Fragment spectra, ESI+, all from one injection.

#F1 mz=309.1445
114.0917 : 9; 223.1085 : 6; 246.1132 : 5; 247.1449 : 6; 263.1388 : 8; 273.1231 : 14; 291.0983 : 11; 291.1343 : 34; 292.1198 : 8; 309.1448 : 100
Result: Ion formula C15H21N2O5+; adduct and structure open. Eluted at 2.7 min.
Peak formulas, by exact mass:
114.0917 C6H12NO+ loss of C9H9NO4
223.1085 C11H15N2O3+ loss of C4H6O2
246.1132 C14H16NO3+ loss of CH5NO2
247.1449 C14H19N2O2+ loss of CH2O3
263.1388 C14H19N2O3+ loss of CH2O2
273.1231 C15H17N2O3+ loss of 2 H2O
291.1343 C15H19N2O4+ loss of H2O
309.1448 C15H21N2O5+ precursor

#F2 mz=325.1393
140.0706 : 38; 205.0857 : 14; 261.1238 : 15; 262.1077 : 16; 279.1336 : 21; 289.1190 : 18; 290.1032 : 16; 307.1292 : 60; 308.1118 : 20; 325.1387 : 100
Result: Ion formula C15H21N2O6+; adduct and structure open. Eluted at 2.8 min.
Peak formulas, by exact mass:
140.0706 C7H10NO2+ loss of C8H11NO4
205.0857 C12H13O3+ loss of C3H8N2O3
261.1238 C14H17N2O3+ loss of CH2O2 + H2O
262.1077 C14H16NO4+ loss of CH5NO2
279.1336 C14H19N2O4+ loss of CH2O2
289.1190 C15H17N2O4+ loss of 2 H2O
290.1032 C15H16NO5+ loss of H2O + NH3
307.1292 C15H19N2O5+ loss of H2O
325.1387 C15H21N2O6+ precursor

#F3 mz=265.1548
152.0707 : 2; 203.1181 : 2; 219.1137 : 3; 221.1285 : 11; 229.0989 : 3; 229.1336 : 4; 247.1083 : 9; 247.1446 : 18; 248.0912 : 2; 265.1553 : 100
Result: Ion formula C14H21N2O3+; adduct and structure open. Eluted at 2.8 min.
Peak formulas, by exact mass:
152.0707 C8H10NO2+ loss of C6H11NO
203.1181 C12H15N2O+ loss of C2H6O2
219.1137 C12H15N2O2+ loss of C2H6O
221.1285 C12H17N2O2+ loss of C2H4O
229.1336 C14H17N2O+ loss of 2 H2O
247.1446 C14H19N2O2+ loss of H2O
265.1553 C14H21N2O3+ precursor

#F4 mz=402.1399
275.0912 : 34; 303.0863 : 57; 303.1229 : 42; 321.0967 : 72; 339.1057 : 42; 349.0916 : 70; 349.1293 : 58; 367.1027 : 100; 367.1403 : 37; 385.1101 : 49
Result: Ion formula C17H24NO10+; adduct and structure open. Eluted at 2.8 min.
Peak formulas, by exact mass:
275.0912 C15H15O5+ loss of C2H9NO5
303.0863 C16H15O6+ loss of CH9NO4
321.0967 C16H17O7+ loss of CH7NO3
349.0916 C17H17O8+ loss of 2 H2O + NH3
367.1027 C17H19O9+ loss of H2O + NH3

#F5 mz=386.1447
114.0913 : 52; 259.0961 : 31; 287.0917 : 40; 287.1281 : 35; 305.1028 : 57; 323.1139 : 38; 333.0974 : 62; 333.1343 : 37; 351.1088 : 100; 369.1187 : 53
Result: Ion formula C17H24NO9+; adduct and structure open. Eluted at 2.8 min.
Peak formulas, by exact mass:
259.0961 C15H15O4+ loss of C2H9NO5
287.0917 C16H15O5+ loss of CH9NO4
305.1028 C16H17O6+ loss of CH7NO3
323.1139 C16H19O7+ loss of CH5NO2
333.0974 C17H17O7+ loss of 2 H2O + NH3
351.1088 C17H19O8+ loss of H2O + NH3
369.1187 C17H21O9+ loss of NH3

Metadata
Source given for the study: environmental samples
Mass spectrometer: Q Exactive
Setting: coral reef
Material: reef water dissolved organic matter
Data set: Moorea2021 Diel PearlJam Recharge
